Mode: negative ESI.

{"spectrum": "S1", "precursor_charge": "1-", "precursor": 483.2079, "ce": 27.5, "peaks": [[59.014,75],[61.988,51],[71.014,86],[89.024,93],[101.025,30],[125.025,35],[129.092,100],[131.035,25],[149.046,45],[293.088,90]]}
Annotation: The ion is C20H35O13-. Confidence 1.00.

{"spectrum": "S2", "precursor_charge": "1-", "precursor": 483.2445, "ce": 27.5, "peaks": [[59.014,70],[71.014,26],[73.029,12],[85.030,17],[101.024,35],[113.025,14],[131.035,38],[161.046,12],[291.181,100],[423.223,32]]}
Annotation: Likely formula C19H36O10 ([M+CH3COO]-, ion C21H39O12-). Confidence 0.92.
Ranked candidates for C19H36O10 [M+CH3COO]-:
  CCCCCCCCOC1OC(COC2OCC(O)C(O)C2O)C(O)C(O)C1O 10%
  something else 90%

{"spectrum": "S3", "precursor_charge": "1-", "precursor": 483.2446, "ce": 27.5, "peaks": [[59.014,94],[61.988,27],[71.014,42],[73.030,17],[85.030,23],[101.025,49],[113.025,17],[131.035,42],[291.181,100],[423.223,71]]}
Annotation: The ion is C21H39O12-. Confidence 0.99.

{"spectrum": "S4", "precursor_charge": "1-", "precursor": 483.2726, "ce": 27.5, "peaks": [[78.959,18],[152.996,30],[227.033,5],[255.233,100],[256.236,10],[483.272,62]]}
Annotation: Level 3: LPG 16:0 | C22H45O9P | [M-H]-.

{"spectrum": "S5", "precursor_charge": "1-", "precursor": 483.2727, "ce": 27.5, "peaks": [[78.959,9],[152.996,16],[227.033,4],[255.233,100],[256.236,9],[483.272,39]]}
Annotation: Fragments are those of a lysophosphatidylglycerol. Mass fits LPG 16:0, C22H45O9P, as [M-H]-. The spectrum gives chain length, not branching or attachment site.

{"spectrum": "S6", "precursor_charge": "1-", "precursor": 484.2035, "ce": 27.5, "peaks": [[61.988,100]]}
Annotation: The ion is best explained as C19H34NO13-.

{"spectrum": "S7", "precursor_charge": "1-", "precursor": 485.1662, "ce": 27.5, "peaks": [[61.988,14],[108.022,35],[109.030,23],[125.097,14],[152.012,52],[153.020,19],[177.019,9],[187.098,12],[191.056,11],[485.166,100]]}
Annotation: The ion is C22H29O12-. Confidence 1.00.

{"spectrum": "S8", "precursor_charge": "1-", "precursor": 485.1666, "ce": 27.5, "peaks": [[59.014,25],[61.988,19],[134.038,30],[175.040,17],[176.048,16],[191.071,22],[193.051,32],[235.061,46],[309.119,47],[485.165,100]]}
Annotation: The ion is C22H29O12-. Confidence 1.00.

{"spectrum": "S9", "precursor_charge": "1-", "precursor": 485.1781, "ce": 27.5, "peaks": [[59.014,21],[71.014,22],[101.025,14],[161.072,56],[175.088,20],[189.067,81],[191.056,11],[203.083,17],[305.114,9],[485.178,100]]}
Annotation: Likely formula C21H30N2O11 ([M-H]-, ion C21H29N2O11-). Confidence 0.93.

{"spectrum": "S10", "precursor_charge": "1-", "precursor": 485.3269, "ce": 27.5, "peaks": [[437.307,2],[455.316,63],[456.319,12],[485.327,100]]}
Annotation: The ion is C30H45O5-. Confidence 1.00.

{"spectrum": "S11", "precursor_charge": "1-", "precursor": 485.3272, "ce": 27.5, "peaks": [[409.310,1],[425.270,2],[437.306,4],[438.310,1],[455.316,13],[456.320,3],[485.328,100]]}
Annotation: The ion is C30H45O5-. Confidence 1.00.

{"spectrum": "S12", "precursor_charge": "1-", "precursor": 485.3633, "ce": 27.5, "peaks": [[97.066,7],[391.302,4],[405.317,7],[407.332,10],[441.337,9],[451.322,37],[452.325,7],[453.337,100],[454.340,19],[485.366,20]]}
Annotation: Likely formula C31H50O4 ([M-H]-, ion C31H49O4-). Class: Prenol lipids. Confidence 0.99.

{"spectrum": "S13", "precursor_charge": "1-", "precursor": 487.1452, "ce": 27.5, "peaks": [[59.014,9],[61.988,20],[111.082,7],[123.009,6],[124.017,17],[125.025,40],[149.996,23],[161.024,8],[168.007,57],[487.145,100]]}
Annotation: Formula only (level 4): ion C21H27O13-; adduct uncertain.

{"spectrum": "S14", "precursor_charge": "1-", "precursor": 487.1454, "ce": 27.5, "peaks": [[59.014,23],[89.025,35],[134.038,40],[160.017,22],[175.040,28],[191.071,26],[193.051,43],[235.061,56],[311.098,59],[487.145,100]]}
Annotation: Likely formula C21H28O13 ([M-H]-, ion C21H27O13-). Confidence 0.98.

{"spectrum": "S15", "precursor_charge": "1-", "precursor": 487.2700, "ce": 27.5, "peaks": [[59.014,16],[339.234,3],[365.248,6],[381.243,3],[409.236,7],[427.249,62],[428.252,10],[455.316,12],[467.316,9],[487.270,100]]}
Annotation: The ion is C28H39O7-. Confidence 0.95.

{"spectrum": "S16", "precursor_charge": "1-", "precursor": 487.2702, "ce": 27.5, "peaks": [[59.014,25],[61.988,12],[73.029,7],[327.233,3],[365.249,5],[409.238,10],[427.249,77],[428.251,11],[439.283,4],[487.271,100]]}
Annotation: The ion is C28H39O7-. Confidence 0.95.

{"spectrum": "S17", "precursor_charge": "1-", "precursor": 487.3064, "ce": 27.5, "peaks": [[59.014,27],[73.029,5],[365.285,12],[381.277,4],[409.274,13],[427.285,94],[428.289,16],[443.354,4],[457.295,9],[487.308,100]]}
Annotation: The ion is C29H43O6-. Confidence 0.98.

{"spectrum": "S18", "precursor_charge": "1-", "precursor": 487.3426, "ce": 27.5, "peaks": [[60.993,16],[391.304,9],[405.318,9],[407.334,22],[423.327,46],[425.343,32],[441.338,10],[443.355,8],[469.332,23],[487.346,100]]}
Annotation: C30H48O5, [M-H]-: arjunic acid or an isomer (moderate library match). CC1(C)CCC2(C(=O)O)CCC3(C)C(=CCC4C5(C)CC(O)C(O)C(C)(C)C5CCC43C)C2C1O.

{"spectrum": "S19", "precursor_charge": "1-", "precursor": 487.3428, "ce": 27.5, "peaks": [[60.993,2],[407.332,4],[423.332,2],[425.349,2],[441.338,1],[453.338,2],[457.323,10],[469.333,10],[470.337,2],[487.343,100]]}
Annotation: The ion is C30H47O5-. Class: Prenol lipids. Confidence 1.00.

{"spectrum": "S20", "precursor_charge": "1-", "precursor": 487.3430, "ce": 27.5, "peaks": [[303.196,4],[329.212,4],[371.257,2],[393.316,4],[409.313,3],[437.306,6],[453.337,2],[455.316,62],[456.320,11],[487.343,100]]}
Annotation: The ion is C30H47O5-. Confidence 0.99.

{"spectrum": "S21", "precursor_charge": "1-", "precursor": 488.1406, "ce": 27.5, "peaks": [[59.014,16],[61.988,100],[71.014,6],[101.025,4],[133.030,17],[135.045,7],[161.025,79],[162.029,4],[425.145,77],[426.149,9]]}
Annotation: The ion is best explained as C20H26NO13-.

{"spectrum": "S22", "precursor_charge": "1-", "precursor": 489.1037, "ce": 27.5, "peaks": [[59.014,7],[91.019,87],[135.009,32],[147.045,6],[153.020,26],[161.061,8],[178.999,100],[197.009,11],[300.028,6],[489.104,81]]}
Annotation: Likely formula C23H22O12 ([M-H]-, ion C23H21O12-). Confidence 0.98.

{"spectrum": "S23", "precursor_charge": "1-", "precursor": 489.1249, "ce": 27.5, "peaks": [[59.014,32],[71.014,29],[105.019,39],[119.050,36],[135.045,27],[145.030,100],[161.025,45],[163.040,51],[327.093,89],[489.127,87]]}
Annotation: The ion is C20H25O14-. Confidence 0.99.

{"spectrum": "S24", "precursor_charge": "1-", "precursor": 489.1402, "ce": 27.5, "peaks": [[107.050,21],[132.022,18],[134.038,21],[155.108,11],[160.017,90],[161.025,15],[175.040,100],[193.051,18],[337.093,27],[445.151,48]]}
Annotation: Likely formula C24H26O11 ([M-H]-, ion C24H25O11-). Confidence 0.86.
Ranked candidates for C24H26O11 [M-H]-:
  COc1cc(C=CC(=O)OCC2OC(OC(C(=O)O)c3ccccc3)C(O)C(O)C2O)ccc1O (in silico) 13%
  something else 87%

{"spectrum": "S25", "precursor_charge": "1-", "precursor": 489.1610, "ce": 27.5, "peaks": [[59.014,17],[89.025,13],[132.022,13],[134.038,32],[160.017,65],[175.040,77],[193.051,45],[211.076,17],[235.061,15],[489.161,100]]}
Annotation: The ion is C21H29O13-. Class: Fatty Acyls. Confidence 1.00.

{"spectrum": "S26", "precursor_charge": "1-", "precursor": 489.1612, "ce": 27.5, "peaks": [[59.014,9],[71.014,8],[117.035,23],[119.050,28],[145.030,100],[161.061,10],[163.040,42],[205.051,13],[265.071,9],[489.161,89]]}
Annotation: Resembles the [M-H]- spectrum of Glucopyranoside, beta-L-fructofuranosyl 6-O-[(2E)-3-(4-hydroxyphenyl)-1-oxo-2-propen-1-yl]- (O=C(C=Cc1ccc(O)cc1)OCC1OC(OC2(CO)OC(CO)C(O)C2O)C(O)C(O)C1O, m/z 487.1457); the precursor differs by +H2. 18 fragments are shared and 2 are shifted. Ion C21H29O13-, neutral C21H30O13.

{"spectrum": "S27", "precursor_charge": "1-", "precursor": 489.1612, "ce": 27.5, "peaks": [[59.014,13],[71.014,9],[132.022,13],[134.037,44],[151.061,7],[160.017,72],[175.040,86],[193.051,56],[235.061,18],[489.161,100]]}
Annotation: The ion is C21H29O13-. Class: Fatty Acyls. Confidence 1.00.

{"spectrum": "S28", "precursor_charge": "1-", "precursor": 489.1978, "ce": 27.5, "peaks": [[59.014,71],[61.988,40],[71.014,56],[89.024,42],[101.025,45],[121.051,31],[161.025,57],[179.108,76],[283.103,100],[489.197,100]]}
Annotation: The ion is C22H33O12-. Confidence 0.99.

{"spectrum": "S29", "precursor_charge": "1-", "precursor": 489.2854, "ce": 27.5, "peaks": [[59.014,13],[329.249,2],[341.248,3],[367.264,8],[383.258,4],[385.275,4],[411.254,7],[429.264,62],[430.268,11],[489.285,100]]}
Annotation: The ion is C28H41O7-. Confidence 0.98.

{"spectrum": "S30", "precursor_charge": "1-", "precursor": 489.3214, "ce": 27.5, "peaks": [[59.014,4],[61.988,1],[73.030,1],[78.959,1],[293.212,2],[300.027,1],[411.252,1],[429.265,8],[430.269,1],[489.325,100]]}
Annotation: The ion is C29H45O6-. Confidence 0.91.

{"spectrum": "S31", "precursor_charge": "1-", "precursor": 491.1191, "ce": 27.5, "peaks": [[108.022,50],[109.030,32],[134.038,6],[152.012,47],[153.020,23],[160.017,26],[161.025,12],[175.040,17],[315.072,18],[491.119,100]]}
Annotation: The ion is C23H23O12-. Confidence 1.00.

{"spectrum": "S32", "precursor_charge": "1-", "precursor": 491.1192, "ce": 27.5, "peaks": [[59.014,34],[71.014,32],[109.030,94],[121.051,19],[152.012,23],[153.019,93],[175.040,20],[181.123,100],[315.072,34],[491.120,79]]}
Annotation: Formula only (level 4): ion C23H23O12-; adduct uncertain.

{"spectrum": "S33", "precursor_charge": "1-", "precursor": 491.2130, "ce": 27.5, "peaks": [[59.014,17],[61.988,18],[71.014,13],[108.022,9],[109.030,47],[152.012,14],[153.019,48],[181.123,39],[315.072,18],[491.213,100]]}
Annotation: Tentative composition C22H35O12-. Confidence 0.76.

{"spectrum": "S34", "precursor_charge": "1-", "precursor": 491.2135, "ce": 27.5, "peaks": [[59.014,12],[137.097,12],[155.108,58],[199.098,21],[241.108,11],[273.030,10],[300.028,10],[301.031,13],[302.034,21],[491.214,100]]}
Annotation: The ion is C22H35O12-. Confidence 0.96.

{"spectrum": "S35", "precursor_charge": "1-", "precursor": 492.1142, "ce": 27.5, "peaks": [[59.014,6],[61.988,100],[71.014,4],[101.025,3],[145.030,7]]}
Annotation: The ion is best explained as C22H22NO12-.

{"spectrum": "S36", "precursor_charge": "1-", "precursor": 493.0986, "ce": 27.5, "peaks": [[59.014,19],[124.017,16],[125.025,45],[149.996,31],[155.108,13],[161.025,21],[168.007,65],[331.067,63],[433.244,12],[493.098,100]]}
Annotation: The ion is C22H21O13-. Confidence 0.98.

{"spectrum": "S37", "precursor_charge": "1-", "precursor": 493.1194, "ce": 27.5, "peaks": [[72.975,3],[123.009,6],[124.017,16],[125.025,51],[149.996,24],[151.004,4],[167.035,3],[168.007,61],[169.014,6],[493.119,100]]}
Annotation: Likely formula C19H26O15 ([M-H]-, ion C19H25O15-). Confidence 0.99.

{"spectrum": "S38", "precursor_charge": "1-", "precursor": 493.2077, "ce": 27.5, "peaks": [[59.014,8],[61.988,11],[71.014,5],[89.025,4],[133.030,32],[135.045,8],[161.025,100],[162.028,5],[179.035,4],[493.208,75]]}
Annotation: The ion is C25H33O10-. Class: Cinnamic acids and derivatives. Confidence 1.00.
